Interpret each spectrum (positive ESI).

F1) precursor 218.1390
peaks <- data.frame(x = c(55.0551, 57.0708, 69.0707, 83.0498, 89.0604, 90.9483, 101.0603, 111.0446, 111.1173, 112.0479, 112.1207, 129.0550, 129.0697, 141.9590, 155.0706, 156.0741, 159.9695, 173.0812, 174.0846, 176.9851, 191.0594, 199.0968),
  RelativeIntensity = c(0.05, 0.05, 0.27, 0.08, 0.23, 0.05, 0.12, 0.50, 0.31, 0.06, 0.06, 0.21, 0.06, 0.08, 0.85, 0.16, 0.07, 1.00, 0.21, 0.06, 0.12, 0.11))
C10H20NO4+; most likely C10H16O4 as [M+NH4]+. No structure assigned. (p = 0.99). tR 0.9 min.
Peaks:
55.0551 C4H7+
57.0708 C4H9+
69.0707 C5H9+
83.0498 C5H7O+
89.0604 C4H9O2+
101.0603 C5H9O2+
111.0446 C6H7O2+
111.1173 C8H15+
129.0550 C6H9O3+ (C4H11NO lost)
129.0697 C10H9+ (H11NO4 lost)
155.0706 C8H11O3+ (C2H9NO lost)
173.0812 C8H13O4+ (C2H7N lost)

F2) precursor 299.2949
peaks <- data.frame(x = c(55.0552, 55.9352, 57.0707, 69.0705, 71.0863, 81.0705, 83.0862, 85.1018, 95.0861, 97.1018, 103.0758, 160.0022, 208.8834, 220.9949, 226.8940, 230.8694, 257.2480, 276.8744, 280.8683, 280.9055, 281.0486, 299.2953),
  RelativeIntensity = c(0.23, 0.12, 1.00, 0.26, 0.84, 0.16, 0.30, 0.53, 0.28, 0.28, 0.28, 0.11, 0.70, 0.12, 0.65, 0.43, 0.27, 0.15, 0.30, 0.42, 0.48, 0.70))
C19H39O2+; most likely C19H38O2 as [M+H]+. No structure assigned. (p = 0.97). tR 0.9 min.
Peaks:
55.0552 C4H7+
57.0707 C4H9+
69.0705 C5H9+
71.0863 C5H11+
81.0705 C6H9+
83.0862 C6H11+
85.1018 C6H13+
95.0861 C7H11+
97.1018 C7H13+
103.0758 C5H11O2+
257.2480 C16H33O2+ (C3H6 lost)
299.2953 C19H39O2+ precursor

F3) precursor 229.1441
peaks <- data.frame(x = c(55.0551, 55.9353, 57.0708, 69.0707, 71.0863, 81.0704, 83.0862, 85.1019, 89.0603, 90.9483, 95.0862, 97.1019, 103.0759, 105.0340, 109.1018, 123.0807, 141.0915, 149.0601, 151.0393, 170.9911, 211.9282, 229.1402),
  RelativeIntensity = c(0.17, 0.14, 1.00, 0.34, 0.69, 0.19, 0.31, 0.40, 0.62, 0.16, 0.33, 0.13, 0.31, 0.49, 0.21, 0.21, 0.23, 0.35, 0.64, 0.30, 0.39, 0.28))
C12H21O4+; most likely C12H20O4 as [M+H]+. No structure assigned. (p = 0.96). tR 1.0 min.
Peaks:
55.0551 C4H7+
57.0708 C4H9+
69.0707 C5H9+
71.0863 C5H11+
81.0704 C6H9+
83.0862 C6H11+
85.1019 C6H13+
89.0603 C4H9O2+
95.0862 C7H11+
97.1019 C7H13+
103.0759 C5H11O2+
105.0340 C7H5O+
109.1018 C8H13+
123.0807 C8H11O+
141.0915 C8H13O2+ (C4H8O2 lost)
149.0601 C9H9O2+ (C3H12O2 lost)

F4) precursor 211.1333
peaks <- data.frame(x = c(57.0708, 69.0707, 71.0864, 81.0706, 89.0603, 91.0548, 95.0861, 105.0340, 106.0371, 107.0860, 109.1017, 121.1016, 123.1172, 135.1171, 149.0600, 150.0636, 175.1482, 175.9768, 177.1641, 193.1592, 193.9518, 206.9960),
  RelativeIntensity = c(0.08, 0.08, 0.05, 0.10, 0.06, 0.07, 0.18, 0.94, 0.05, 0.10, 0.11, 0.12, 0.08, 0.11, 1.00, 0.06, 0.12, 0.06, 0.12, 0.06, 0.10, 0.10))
Composition C12H19O3+; not identified further. (p = 0.99). tR 1.1 min.
Peaks:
57.0708 C4H9+
69.0707 C5H9+
71.0864 C5H11+
81.0706 C6H9+
91.0548 C7H7+
95.0861 C7H11+
105.0340 C7H5O+
107.0860 C8H11+
109.1017 C8H13+
121.1016 C9H13+ (C3H6O3 lost)
123.1172 C9H15+ (C3H4O3 lost)
135.1171 C10H15+ (C2H4O3 lost)
149.0600 C9H9O2+ (C3H10O lost)

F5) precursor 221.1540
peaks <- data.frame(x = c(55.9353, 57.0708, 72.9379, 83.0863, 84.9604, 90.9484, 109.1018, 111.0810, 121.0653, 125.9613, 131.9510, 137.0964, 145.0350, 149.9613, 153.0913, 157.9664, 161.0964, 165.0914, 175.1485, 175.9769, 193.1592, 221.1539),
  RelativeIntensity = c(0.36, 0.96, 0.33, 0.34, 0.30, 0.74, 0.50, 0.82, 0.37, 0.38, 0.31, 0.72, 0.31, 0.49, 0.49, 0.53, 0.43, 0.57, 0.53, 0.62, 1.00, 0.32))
Composition C14H21O2+; not identified further. (p = 1.00). tR 1.2 min.
Peaks:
57.0708 C4H9+
83.0863 C6H11+
109.1018 C8H13+
111.0810 C7H11O+
121.0653 C8H9O+
137.0964 C9H13O+ (C5H8O lost)
153.0913 C9H13O2+ (C5H8 lost)
161.0964 C11H13O+ (C3H8O lost)
165.0914 C10H13O2+ (C4H8 lost)
175.1485 C13H19+ (CH2O2 lost)
193.1592 C13H21O+ (CO lost)
221.1539 C14H21O2+ precursor

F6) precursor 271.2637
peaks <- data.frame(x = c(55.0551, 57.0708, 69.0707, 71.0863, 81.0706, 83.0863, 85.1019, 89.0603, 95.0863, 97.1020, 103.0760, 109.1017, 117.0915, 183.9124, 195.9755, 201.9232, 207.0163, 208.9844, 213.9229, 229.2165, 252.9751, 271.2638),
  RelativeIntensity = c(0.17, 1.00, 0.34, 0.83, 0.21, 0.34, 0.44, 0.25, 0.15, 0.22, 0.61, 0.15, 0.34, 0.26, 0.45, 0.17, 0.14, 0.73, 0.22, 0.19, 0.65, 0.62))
C17H35O2+; most likely C17H34O2 as [M+H]+. No structure assigned. (p = 0.93). tR 1.2 min.
Peaks:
55.0551 C4H7+
57.0708 C4H9+
69.0707 C5H9+
71.0863 C5H11+
81.0706 C6H9+
83.0863 C6H11+
85.1019 C6H13+
95.0863 C7H11+
97.1020 C7H13+
103.0760 C5H11O2+
109.1017 C8H13+
117.0915 C6H13O2+
229.2165 C14H29O2+ (C3H6 lost)
271.2638 C17H35O2+ precursor
Structure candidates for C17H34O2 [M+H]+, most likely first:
Methyl hexadecanoate, CCCCCCCCCCCCCCCC(=O)OC 0.36
none of these 0.64

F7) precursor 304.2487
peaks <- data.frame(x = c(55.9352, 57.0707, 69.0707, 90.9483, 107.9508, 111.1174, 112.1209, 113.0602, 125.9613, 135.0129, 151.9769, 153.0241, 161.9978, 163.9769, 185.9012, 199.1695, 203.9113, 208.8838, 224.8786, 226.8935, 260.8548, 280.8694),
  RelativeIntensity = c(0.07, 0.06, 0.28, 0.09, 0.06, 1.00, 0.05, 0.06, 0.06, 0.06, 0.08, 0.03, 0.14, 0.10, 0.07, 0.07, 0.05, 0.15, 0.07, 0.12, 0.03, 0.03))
Composition C16H34NO4+; not identified further. (p = 0.92). tR 1.4 min.
Peaks:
57.0707 C4H9+
69.0707 C5H9+
111.1174 C8H15+
113.0602 C6H9O2+
199.1695 C12H23O2+
Structure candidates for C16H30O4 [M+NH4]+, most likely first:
2,2,4-Trimethyl-1,3-pentadienol diisobutyrate, CC(C)C(=O)OCC(C)(C)C(OC(=O)C(C)C)C(C)C 0.30
2,4,4-trimethylpentane-1,3-diyl bis(2-methylpropanoate), CC(C)C(=O)OCC(C)C(OC(=O)C(C)C)C(C)(C)C 0.04
none of these 0.66

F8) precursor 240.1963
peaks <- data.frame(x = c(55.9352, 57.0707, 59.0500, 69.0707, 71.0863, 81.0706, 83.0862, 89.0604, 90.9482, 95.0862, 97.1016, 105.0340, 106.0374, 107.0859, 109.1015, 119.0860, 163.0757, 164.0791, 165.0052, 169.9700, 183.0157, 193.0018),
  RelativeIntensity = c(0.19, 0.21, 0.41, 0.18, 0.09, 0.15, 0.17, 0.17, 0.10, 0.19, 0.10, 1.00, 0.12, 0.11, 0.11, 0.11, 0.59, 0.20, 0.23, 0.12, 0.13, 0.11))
C14H26NO2+; most likely C14H22O2 as [M+NH4]+. No structure assigned. (p = 0.94). tR 1.5 min.
Peaks:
57.0707 C4H9+
59.0500 C3H7O+
69.0707 C5H9+
71.0863 C5H11+
81.0706 C6H9+
83.0862 C6H11+
95.0862 C7H11+
97.1016 C7H13+
105.0340 C7H5O+
107.0859 C8H11+
109.1015 C8H13+
119.0860 C9H11+

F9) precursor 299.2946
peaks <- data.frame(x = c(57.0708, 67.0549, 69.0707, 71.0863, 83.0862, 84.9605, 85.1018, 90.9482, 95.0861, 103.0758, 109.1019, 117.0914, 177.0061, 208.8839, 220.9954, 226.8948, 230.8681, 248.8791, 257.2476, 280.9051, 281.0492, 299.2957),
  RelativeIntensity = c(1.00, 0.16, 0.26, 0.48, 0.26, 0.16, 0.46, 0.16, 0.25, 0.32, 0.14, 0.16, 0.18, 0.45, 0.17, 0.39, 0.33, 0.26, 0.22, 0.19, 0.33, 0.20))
C19H39O2+; most likely C19H38O2 as [M+H]+. No structure assigned. (p = 0.97). tR 1.5 min.
Peaks:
57.0708 C4H9+
67.0549 C5H7+
69.0707 C5H9+
71.0863 C5H11+
83.0862 C6H11+
85.1018 C6H13+
95.0861 C7H11+
103.0758 C5H11O2+
109.1019 C8H13+
117.0914 C6H13O2+
299.2957 C19H39O2+ precursor

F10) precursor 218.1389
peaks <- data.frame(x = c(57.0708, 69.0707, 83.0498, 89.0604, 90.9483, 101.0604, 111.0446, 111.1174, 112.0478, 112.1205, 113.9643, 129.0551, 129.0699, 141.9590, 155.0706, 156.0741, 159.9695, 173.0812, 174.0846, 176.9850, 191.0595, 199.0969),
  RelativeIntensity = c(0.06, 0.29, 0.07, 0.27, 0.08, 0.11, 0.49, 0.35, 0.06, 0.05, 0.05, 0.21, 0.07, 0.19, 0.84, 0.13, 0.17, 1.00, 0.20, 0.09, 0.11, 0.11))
C10H20NO4+; most likely C10H16O4 as [M+NH4]+. No structure assigned. (p = 0.99). tR 1.6 min.
Peaks:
57.0708 C4H9+
69.0707 C5H9+
83.0498 C5H7O+
89.0604 C4H9O2+
101.0604 C5H9O2+
111.0446 C6H7O2+
111.1174 C8H15+
129.0551 C6H9O3+ (C4H11NO lost)
129.0699 C10H9+ (H11NO4 lost)
155.0706 C8H11O3+ (C2H9NO lost)
173.0812 C8H13O4+ (C2H7N lost)

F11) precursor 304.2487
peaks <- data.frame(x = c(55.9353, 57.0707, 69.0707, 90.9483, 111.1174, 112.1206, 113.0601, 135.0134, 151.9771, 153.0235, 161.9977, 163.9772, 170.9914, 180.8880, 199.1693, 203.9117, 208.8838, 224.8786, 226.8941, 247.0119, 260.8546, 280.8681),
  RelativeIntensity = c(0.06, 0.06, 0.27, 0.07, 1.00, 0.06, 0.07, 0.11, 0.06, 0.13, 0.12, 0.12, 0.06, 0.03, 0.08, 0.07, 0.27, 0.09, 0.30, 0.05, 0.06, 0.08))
C16H34NO4+; most likely C16H30O4 as [M+NH4]+. No structure assigned. (p = 0.99). tR 1.9 min.
Peaks:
57.0707 C4H9+
69.0707 C5H9+
111.1174 C8H15+
113.0601 C6H9O2+

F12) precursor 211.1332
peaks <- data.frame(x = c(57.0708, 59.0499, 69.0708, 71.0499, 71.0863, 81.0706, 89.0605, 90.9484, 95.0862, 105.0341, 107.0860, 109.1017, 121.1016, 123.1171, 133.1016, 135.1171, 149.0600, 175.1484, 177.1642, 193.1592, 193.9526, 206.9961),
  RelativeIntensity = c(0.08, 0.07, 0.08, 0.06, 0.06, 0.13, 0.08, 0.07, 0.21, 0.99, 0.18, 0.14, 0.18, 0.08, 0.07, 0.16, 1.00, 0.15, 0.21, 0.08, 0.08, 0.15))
C12H19O3+; most likely C12H18O3 as [M+H]+. No structure assigned. (p = 0.95). tR 1.9 min.
Peaks:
57.0708 C4H9+
59.0499 C3H7O+
69.0708 C5H9+
71.0499 C4H7O+
71.0863 C5H11+
81.0706 C6H9+
95.0862 C7H11+
105.0341 C7H5O+
107.0860 C8H11+
109.1017 C8H13+
121.1016 C9H13+ (C3H6O3 lost)
123.1171 C9H15+ (C3H4O3 lost)
133.1016 C10H13+ (C2H6O3 lost)
135.1171 C10H15+ (C2H4O3 lost)
149.0600 C9H9O2+ (C3H10O lost)

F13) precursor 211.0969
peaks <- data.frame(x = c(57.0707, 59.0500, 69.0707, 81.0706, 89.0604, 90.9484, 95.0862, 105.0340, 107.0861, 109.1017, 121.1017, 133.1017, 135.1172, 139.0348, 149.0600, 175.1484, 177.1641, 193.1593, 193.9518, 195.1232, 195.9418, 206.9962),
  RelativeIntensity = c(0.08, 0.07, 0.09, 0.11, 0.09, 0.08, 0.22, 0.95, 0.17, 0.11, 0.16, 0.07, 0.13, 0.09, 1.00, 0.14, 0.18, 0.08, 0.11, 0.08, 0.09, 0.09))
Composition C11H15O4+; not identified further. (p = 0.98). tR 2.5 min.
Peaks:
57.0707 C4H9+
59.0500 C3H7O+
69.0707 C5H9+
81.0706 C6H9+
89.0604 C4H9O2+
95.0862 C7H11+
105.0340 C7H5O+
107.0861 C8H11+
109.1017 C8H13+
121.1017 C9H13+ (C2H2O4 lost)
133.1017 C10H13+ (CH2O4 lost)
149.0600 C9H9O2+ (C2H6O2 lost)
Structure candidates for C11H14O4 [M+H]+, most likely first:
2-(2-Hydroxyethoxy)ethyl benzoate, O=C(OCCOCCO)c1ccccc1 0.37
2-(methoxymethoxy)ethyl benzoate, COCOCCOC(=O)c1ccccc1 0.05
dimethyl non-2-en-4-ynedioate, COC(=O)C=CC#CCCCC(=O)OC 0.04
none of these 0.54

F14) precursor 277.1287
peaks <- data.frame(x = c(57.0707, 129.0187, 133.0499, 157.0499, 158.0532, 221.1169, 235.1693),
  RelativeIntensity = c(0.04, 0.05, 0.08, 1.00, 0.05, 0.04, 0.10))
[M+H]+, C12H20O7, CCOC(=O)CC(O)(CC(=O)OCC)C(=O)OCC, Triethyl citrate [level 2]. tR 2.9 min.
Peaks:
129.0187 C5H5O4+
133.0499 C5H9O4+
157.0499 C7H9O4+

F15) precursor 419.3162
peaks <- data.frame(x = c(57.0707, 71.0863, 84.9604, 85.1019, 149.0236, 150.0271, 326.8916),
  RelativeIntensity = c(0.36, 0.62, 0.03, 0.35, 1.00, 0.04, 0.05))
Composition C26H43O4+; not identified further. Likely class: Benzene and substituted derivatives. (p = 1.00). tR 3.4 min.
Peaks:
57.0707 C4H9+
71.0863 C5H11+
85.1019 C6H13+
149.0236 C8H5O3+

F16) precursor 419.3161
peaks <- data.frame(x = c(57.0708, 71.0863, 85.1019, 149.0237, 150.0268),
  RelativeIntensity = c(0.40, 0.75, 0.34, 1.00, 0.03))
Composition C26H43O4+; not identified further. (p = 1.00). tR 3.9 min.
Peaks:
57.0708 C4H9+
71.0863 C5H11+
85.1019 C6H13+
149.0237 C8H5O3+

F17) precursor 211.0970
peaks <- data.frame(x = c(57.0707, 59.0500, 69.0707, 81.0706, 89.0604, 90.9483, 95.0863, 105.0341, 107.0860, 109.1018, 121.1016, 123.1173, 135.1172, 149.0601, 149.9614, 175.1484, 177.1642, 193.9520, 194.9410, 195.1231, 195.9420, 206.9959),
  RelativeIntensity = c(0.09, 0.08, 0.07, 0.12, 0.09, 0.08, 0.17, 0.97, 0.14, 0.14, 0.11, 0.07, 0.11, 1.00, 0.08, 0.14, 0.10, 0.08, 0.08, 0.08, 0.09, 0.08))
Composition C11H15O4+; not identified further. (p = 0.97). tR 4.2 min.
Peaks:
57.0707 C4H9+
59.0500 C3H7O+
69.0707 C5H9+
81.0706 C6H9+
89.0604 C4H9O2+
95.0863 C7H11+
105.0341 C7H5O+
107.0860 C8H11+
109.1018 C8H13+
121.1016 C9H13+ (C2H2O4 lost)
123.1173 C9H15+ (C2O4 lost)
149.0601 C9H9O2+ (C2H6O2 lost)
Structure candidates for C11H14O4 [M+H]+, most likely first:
2-(2-Hydroxyethoxy)ethyl benzoate, O=C(OCCOCCO)c1ccccc1 0.38
2-(methoxymethoxy)ethyl benzoate, COCOCCOC(=O)c1ccccc1 0.05
none of these 0.57

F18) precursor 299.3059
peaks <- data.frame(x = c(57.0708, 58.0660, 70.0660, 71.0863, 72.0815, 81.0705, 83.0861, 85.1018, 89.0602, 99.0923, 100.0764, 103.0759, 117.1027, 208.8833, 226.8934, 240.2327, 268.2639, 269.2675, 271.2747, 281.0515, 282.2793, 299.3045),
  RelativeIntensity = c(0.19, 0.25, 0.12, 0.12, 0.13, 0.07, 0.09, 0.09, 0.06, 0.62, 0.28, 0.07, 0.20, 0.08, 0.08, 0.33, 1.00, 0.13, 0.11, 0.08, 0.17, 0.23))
C18H39N2O+; most likely C18H38N2O as [M+H]+. No structure assigned. (p = 0.92). tR 5.3 min.
Peaks:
57.0708 C4H9+
58.0660 C3H8N+
70.0660 C4H8N+
71.0863 C5H11+
72.0815 C4H10N+
81.0705 C6H9+
83.0861 C6H11+
85.1018 C6H13+
99.0923 C5H11N2+
100.0764 C5H10NO+
117.1027 C5H13N2O+
240.2327 C15H30NO+ (C3H9N lost)
268.2639 C17H34NO+ (CH5N lost)
271.2747 C16H35N2O+ (C2H4 lost)
299.3045 C18H39N2O+ precursor
Structure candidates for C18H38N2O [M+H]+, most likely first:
N-[3-(methylamino)propyl]tetradecanamide, CCCCCCCCCCCCCC(=O)NCCCNC 0.18
none of these 0.82

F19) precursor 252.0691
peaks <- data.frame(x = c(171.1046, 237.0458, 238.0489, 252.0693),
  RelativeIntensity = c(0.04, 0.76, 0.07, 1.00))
C12H14NO3S+; most likely C12H13NO3S as [M+H]+. No structure assigned. (p = 0.98). tR 5.6 min.
Peaks:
237.0458 C11H11NO3S+•
252.0693 C12H14NO3S+ precursor
Structure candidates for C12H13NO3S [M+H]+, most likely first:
Dansyl acid, CN(C)c1cccc2c(S(=O)(=O)O)cccc12 0.32
5-(dimethylamino)-2-naphthalenesulfonic acid, CN(C)c1cccc2cc(S(=O)(=O)O)ccc12 0.03
none of these 0.65

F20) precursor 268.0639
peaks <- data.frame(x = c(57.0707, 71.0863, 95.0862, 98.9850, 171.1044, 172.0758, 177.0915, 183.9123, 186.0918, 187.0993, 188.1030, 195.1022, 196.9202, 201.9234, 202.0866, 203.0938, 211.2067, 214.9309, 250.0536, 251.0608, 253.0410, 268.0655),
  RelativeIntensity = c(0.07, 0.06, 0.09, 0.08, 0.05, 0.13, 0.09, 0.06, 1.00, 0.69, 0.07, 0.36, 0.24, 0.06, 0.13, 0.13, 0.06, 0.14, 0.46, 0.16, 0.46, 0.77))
C12H14NO4S+; most likely C12H13NO4S as [M+H]+. No structure assigned. (p = 0.97). tR 5.7 min.
Peaks:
57.0707 C4H9+
95.0862 C7H11+
172.0758 C11H10NO+ (CH4O3S lost)
177.0915 C11H13O2+ (CHNO2S lost)
186.0918 C12H12NO+ (H2O3S lost)
187.0993 C12H13NO+•
202.0866 C12H12NO2+ (H2O2S lost)
250.0536 C12H12NO3S+ (H2O lost)
253.0410 C11H11NO4S+•
268.0655 C12H14NO4S+ precursor

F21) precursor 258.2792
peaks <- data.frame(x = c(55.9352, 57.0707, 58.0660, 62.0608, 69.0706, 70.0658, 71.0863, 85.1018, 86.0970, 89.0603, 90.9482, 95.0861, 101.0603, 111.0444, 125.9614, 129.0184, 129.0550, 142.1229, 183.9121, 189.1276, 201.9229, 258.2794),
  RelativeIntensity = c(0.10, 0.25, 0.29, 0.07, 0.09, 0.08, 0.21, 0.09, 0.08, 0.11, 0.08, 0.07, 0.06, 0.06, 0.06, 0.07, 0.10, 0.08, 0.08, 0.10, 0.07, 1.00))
Composition C16H36NO+; not identified further. (p = 0.97). tR 5.8 min.
Peaks:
57.0707 C4H9+
58.0660 C3H8N+
62.0608 C2H8NO+
69.0706 C5H9+
70.0658 C4H8N+
71.0863 C5H11+
85.1018 C6H13+
86.0970 C5H12N+
95.0861 C7H11+
258.2794 C16H36NO+ precursor

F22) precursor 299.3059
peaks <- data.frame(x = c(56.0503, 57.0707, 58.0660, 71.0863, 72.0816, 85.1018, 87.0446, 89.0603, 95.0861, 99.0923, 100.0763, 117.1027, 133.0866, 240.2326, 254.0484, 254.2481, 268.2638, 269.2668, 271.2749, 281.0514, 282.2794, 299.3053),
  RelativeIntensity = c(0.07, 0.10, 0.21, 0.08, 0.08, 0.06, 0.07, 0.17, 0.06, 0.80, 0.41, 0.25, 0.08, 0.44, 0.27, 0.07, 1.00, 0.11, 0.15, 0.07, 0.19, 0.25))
C18H39N2O+; most likely C18H38N2O as [M+H]+. No structure assigned. (p = 0.93). tR 5.9 min.
Peaks:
56.0503 C3H6N+
57.0707 C4H9+
58.0660 C3H8N+
71.0863 C5H11+
72.0816 C4H10N+
85.1018 C6H13+
95.0861 C7H11+
99.0923 C5H11N2+
100.0763 C5H10NO+
117.1027 C5H13N2O+
240.2326 C15H30NO+ (C3H9N lost)
254.2481 C16H32NO+ (C2H7N lost)
268.2638 C17H34NO+ (CH5N lost)
271.2749 C16H35N2O+ (C2H4 lost)
282.2794 C18H36NO+ (NH3 lost)
299.3053 C18H39N2O+ precursor
Structure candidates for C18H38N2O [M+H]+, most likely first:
N-[3-(methylamino)propyl]tetradecanamide, CCCCCCCCCCCCCC(=O)NCCCNC 0.18
none of these 0.82

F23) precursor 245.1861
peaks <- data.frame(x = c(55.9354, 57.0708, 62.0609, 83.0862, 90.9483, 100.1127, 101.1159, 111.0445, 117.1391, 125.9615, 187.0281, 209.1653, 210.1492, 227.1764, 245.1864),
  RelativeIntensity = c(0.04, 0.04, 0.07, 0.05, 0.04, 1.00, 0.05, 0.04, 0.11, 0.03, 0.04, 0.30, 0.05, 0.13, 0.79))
C12H25N2O3+; most likely C12H24N2O3 as [M+H]+. No structure assigned. (p = 0.95). tR 5.9 min.
Peaks:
62.0609 C2H8NO+
83.0862 C6H11+
100.1127 C6H14N+
117.1391 C6H17N2+
209.1653 C12H21N2O+ (2 H2O lost)
210.1492 C12H20NO2+ (H2O + NH3 lost)
227.1764 C12H23N2O2+ (H2O lost)
245.1864 C12H25N2O3+ precursor
Structure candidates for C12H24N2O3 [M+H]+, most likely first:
6-(6-aminohexylamino)-6-oxohexanoic acid, NCCCCCCNC(=O)CCCCC(=O)O (in silico) 0.22
none of these 0.78

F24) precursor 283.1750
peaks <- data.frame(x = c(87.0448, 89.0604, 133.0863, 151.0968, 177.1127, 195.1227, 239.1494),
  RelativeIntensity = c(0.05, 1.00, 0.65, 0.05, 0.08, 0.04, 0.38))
Tentative: Hexaethylene glycol (C12H26O7, [M+H]+), OCCOCCOCCOCCOCCOCCO, or a close isomer. tR 6.2 min.
Peaks:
87.0448 C4H7O2+
89.0604 C4H9O2+
133.0863 C6H13O3+
151.0968 C6H15O4+
177.1127 C8H17O4+
239.1494 C10H23O6+ (C2H4O lost)

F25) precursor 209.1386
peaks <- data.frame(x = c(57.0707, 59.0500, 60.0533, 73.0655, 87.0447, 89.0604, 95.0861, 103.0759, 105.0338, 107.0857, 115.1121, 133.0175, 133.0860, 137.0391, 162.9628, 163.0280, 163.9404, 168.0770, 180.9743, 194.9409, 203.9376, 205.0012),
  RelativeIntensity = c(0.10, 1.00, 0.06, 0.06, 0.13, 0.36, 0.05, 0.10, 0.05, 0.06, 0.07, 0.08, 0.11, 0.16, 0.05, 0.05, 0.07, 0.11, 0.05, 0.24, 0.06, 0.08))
C9H21O5+; most likely C9H20O5 as [M+H]+. No structure assigned. (p = 0.93). tR 6.3 min.
Peaks:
57.0707 C4H9+
59.0500 C3H7O+
73.0655 C4H9O+
87.0447 C4H7O2+
89.0604 C4H9O2+
95.0861 C7H11+
103.0759 C5H11O2+
107.0857 C8H11+
115.1121 C7H15O+ (C2H6O4 lost)
133.0860 C6H13O3+ (C3H8O2 lost)
Structure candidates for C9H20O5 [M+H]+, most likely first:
COCCOCCOCCOCCO 0.46
1-(2-methoxyethoxy)-3-(2-methoxyethylperoxy)propane, COCCOCCCOOCCOC 0.05
none of these 0.49

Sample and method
Source given for the study: environmental samples
Method: amino acid targeted analysis
Material: fracking fluid
Study: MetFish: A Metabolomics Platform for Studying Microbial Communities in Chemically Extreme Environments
